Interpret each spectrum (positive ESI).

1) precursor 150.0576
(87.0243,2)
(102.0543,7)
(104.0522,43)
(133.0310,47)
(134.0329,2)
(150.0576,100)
[M+H]+ of C5H11NO2S: Methionine, CSCCC(N)C(=O)O. Likely class: Carboxylic acids and derivatives. Estimated probability 0.91. RT = 20 s.
Structure candidates for C5H11NO2S [M+H]+, most likely first: Methionine, CSCCC(N)C(=O)O (0.91); other (0.09)
Annotated peaks: 102.0543: C4H8NO2+; 104.0522: C4H10NS+; 133.0310: C5H9O2S+; 150.0576: precursor

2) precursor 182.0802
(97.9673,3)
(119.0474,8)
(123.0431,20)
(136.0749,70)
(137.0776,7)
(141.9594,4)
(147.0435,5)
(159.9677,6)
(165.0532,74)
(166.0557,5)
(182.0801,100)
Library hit: Tyrosine; C9H11NO3; [M+H]+; NC(Cc1ccc(O)cc1)C(=O)O. Class: Carboxylic acids and derivatives. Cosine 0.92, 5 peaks. RT = 33 s.
Annotated peaks: 123.0431: C7H7O2+; 136.0749: C8H10NO+; 147.0435: C9H7O2+; 165.0532: C9H9O3+; 182.0801: precursor

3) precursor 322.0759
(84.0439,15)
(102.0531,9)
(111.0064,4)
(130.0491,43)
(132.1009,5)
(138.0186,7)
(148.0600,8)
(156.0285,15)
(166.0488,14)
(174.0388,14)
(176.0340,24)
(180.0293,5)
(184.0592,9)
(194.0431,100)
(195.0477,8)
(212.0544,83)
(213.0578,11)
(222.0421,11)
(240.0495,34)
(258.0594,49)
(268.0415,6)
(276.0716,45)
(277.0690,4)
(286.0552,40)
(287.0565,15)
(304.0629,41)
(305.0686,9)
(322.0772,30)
The ion is C11H16NO10+. Likely class: Carboxylic acids and derivatives. Estimated probability 1.00. RT = 33 s.
Annotated peaks: 84.0439: C4H6NO+; 111.0064: C5H3O3+; 130.0491: C5H8NO3+; 138.0186: C6H4NO3+; 148.0600: C5H10NO4+; 156.0285: C6H6NO4+; 166.0488: C8H8NO3+; 174.0388: C6H8NO5+; 176.0340: C9H6NO3+; 184.0592: C8H10NO4+; 194.0431: C9H8NO4+; 212.0544: C9H10NO5+; 240.0495: C10H10NO6+; 258.0594: C10H12NO7+; 286.0552: C11H12NO8+; 322.0772: precursor

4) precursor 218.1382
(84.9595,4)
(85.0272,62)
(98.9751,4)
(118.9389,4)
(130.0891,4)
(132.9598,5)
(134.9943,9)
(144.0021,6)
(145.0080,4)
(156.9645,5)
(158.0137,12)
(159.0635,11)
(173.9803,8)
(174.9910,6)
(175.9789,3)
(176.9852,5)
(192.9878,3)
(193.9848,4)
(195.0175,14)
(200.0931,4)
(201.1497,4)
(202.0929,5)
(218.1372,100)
The ion is C10H20NO4+. Estimated probability 0.94. RT = 50 s.
Annotated peaks: 85.0272: C4H5O2+; 159.0635: C7H11O4+; 218.1372: precursor

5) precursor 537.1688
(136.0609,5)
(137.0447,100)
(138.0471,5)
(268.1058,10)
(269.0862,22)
The ion is C20H25N8O10+. Likely class: Purine nucleosides. Estimated probability 0.91. RT = 67 s.
Structure candidates for C10H12N4O5 [2M+H]+, most likely first: Inosine, O=c1nc[nH]c2c1ncn2C1OC(CO)C(O)C1O (0.30); other (0.70)
Annotated peaks: 136.0609: C5H6N5+; 268.1058: C15H14N3O2+

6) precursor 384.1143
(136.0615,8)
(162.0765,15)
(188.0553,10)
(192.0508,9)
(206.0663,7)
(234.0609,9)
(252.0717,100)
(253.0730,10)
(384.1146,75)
Level 2: S-N6-succinyladenosine | C14H17N5O8 | [M+H]+ | O=C(O)CC(Nc1ncnc2c1ncn2C1OC(CO)C(O)C1O)C(=O)O. Belongs to Nucleosides, nucleotides, and analogues > Purine nucleosides. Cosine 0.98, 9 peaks. RT = 101 s.
Annotated peaks: 136.0615: C5H6N5+ protonated adenine; 162.0765: C7H8N5+; 192.0508: C7H6N5O2+; 206.0663: C8H8N5O2+; 252.0717: C9H10N5O4+ from *n1cnc2c(NC(CC(=O)O)C(=O)O)ncnc21; 384.1146: precursor

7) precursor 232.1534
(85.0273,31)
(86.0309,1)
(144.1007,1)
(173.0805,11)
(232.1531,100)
[M+H]+ of CAR 4:0, C11H21NO4 (rule-based lipid annotation). RT = 102 s.
Annotated peaks: 85.0273: C4H5O2+; 144.1007: C7H14NO2+; 173.0805: C8H13O4+; 232.1531: precursor

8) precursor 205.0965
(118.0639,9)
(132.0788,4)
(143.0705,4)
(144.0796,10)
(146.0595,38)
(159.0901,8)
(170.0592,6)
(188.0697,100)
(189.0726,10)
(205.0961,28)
Level 2: Tryptophan | C11H12N2O2 | [M+H]+ | C(N)(Cc1c[nH]c2ccccc12)C(=O)O Alternative with the same formula: O=C(O)CNCc1c[nH]c2ccccc12. Belongs to Organoheterocyclic compounds > Indoles and derivatives. RT = 102 s.
Annotated peaks: 118.0639: C8H8N+; 144.0796: C10H10N+; 146.0595: C9H8NO+; 159.0901: C10H11N2+; 170.0592: C11H8NO+; 188.0697: C11H10NO2+; 205.0961: precursor

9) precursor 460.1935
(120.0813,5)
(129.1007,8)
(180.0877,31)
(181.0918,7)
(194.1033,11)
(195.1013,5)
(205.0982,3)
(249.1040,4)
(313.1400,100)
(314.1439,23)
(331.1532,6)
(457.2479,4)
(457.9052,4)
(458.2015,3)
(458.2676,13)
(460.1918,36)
[M+H]+ of C20H25N7O6: 5-methyltetrahydrofolic acid, CN1c2c(nc(N)[nH]c2=O)NCC1CNc1ccc(C(=O)NC(CCC(=O)O)C(=O)O)cc1. Likely class: Pteridines and derivatives. Estimated probability 0.91. RT = 103 s.
Structure candidates for C20H25N7O6 [M+H]+, most likely first: 5-methyltetrahydrofolic acid, CN1c2c(nc(N)[nH]c2=O)NCC1CNc1ccc(C(=O)NC(CCC(=O)O)C(=O)O)cc1 (0.91); other (0.09)
Annotated peaks: 129.1007: C6H13N2O+; 180.0877: C7H10N5O+ from *C1CNc2nc(N)[nH]c(=O)c2N1C; 194.1033: C8H12N5O+ from *CC1CNc2nc(N)[nH]c(=O)c2N1C; 195.1013: C11H15O3+; 313.1400: C15H17N6O2+ from *C(=O)c1ccc(NCC2CNc3nc(N)[nH]c(=O)c3N2C)cc1; 460.1918: precursor

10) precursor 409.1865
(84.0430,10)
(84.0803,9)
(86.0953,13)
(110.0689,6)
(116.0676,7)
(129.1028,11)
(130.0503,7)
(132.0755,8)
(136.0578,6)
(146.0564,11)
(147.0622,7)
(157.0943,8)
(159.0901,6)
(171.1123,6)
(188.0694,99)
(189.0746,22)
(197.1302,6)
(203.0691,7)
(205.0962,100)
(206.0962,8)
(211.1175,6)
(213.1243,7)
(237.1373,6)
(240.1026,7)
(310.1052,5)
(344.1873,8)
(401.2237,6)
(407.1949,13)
The ion is C22H25N4O4+. Estimated probability 0.96. RT = 105 s.
Annotated peaks: 84.0803: C5H10N+; 86.0953: C5H12N+; 132.0755: C4H10N3O2+; 159.0901: C10H11N2+; 171.1123: C8H15N2O2+; 188.0694: C11H10NO2+; 203.0691: C12H11O3+; 205.0962: C11H13N2O2+; 206.0962: C15H12N+; 211.1175: C9H15N4O2+; 237.1373: C16H17N2+; 310.1052: C18H16NO4+

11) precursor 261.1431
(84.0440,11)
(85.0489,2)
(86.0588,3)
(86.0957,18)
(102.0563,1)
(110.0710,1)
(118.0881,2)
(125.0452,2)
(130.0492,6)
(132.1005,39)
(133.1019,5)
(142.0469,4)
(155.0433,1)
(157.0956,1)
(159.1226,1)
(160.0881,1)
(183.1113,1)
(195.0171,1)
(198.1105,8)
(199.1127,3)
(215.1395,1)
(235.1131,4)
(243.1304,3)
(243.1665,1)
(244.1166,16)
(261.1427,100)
Tentative: gamma-Glutamylleucine (C11H20N2O5, [M+H]+), CC(C)CC(NC(=O)CCC(N)C(=O)O)C(=O)O, or a close isomer. Belongs to Organic acids and derivatives > Carboxylic acids and derivatives. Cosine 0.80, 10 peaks. RT = 107 s.
Annotated peaks: 84.0440: C4H6NO+; 86.0588: C4H8NO+; 86.0957: C5H12N+; 130.0492: C5H8NO3+; 132.1005: C6H14NO2+; 198.1105: C10H16NO3+; 244.1166: C11H18NO5+; 261.1427: precursor

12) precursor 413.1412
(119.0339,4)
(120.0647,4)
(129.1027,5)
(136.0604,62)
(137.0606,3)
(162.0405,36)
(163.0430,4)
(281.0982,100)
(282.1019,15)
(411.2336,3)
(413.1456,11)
C15H20N6O8, [M+H]+: N6-Threonylcarbamoyladenosine or an isomer (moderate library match). CC(O)C(NC(=O)Nc1ncnc2c1ncn2C1OC(CO)C(O)C1O)C(=O)O. Class: Nucleosides, nucleotides, and analogues / Purine nucleosides. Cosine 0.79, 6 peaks. RT = 110 s.
Annotated peaks: 120.0647: C4H10NO3+; 162.0405: C6H4N5O+; 281.0982: C10H13N6O4+

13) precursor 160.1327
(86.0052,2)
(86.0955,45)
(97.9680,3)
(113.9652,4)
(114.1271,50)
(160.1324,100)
The ion is C8H18NO2+. Likely class: Carboxylic acids and derivatives. Estimated probability 1.00. RT = 117 s.
Annotated peaks: 86.0955: C5H12N+; 114.1271: C7H16N+; 160.1324: precursor

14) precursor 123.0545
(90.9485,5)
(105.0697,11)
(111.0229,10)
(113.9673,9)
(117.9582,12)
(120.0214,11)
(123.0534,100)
No annotation. RT = 130 s

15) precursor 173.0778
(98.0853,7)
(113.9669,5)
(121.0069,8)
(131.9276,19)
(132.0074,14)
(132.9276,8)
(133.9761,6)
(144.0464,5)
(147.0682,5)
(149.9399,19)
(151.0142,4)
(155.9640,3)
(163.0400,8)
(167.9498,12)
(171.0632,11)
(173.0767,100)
No confident match or formula. RT = 186 s

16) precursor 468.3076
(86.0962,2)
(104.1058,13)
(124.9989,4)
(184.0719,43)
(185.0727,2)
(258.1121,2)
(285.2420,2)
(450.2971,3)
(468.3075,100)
LPC 14:0, C22H46NO7P, [M+H]+; lysophosphatidylcholine by its class-specific fragments. RT = 215 s.
Annotated peaks: 86.0962: C5H12N+; 104.1058: C5H14NO+; 124.9989: C2H6O4P+; 184.0719: C5H15NO4P+; 285.2420: C17H33O3+; 450.2971: C22H45NO6P+; 468.3075: precursor

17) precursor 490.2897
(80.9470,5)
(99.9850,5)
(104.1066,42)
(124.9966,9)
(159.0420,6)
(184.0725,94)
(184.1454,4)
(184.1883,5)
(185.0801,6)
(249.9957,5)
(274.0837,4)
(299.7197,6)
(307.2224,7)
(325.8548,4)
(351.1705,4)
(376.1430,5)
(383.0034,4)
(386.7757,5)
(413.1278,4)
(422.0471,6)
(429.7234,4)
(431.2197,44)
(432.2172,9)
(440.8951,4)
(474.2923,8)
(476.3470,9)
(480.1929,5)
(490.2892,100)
The ion is C22H46NNaO7P+. Likely class: Glycerophospholipids. Estimated probability 0.97. RT = 216 s.
Annotated peaks: 104.1066: C5H14NO+; 185.0801: C9H13O4+; 307.2224: C17H32NaO3+; 490.2892: precursor

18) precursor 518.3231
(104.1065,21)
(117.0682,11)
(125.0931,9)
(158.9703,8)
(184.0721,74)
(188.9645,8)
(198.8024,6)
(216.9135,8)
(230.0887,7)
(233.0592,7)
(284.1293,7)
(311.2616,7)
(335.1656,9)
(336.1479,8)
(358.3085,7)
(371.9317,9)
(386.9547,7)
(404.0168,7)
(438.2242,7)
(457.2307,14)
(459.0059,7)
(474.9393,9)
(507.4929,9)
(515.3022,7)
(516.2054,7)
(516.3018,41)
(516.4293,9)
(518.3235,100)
lysophosphatidylcholine; LPC 18:3; C26H48NO7P; [M+H]+. RT = 224 s.
Annotated peaks: 104.1065: C5H14NO+; 158.9703: C4H2NO4P+•; 184.0721: C5H15NO4P+; 358.3085: C24H40NO+; 518.3235: precursor

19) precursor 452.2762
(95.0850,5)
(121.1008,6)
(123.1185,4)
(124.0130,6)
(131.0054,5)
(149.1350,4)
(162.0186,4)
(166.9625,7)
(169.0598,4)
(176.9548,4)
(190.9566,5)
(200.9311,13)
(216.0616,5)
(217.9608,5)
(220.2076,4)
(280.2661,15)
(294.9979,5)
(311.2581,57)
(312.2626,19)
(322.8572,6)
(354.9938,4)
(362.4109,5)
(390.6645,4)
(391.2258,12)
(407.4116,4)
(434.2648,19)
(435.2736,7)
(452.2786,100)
LPE 16:1, C21H42NO7P, [M+H]+; lysophosphatidylethanolamine by its class-specific fragments. RT = 225 s.
Annotated peaks: 95.0850: C7H11+; 121.1008: C9H13+; 216.0616: C5H15NO6P+; 311.2581: C19H35O3+; 434.2648: C21H41NO6P+; 452.2786: precursor

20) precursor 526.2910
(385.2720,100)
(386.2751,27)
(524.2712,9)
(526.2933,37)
Level 3: LPE 22:6 | C27H44NO7P | [M+H]+. RT = 236 s.
Annotated peaks: 385.2720: C25H37O3+; 526.2933: precursor

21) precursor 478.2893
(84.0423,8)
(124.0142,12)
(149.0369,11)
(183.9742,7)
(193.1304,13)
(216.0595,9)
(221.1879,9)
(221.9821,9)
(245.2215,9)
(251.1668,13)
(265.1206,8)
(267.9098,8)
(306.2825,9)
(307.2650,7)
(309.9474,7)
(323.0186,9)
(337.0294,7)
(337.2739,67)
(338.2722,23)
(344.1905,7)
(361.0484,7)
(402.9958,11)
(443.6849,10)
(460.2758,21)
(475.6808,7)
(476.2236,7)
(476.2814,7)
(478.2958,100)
The ion is best explained as C23H45NO7P+. RT = 240 s.
Annotated peaks: 124.0142: C6H4O3+•; 221.1879: C15H25O+; 251.1668: C18H21N+•; 337.2739: C21H37O3+; 478.2958: precursor

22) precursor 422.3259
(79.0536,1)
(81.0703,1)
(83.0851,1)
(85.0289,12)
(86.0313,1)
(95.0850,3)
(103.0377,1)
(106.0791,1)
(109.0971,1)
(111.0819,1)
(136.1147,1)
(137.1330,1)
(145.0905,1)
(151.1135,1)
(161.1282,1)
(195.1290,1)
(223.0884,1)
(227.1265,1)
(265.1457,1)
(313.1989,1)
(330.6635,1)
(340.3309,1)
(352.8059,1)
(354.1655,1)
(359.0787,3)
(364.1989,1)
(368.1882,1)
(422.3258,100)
The ion is C25H44NO4+. Estimated probability 0.96. RT = 242 s.
Annotated peaks: 79.0536: C6H7+; 81.0703: C6H9+; 83.0851: C6H11+; 85.0289: C4H5O2+; 95.0850: C7H11+; 103.0377: C4H7O3+; 227.1265: C12H19O4+; 422.3258: precursor

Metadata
Source: Mus musculus
Instrument: Bruker impact HD (Q-TOF)
Time: embryonic day 15.5
Dataset: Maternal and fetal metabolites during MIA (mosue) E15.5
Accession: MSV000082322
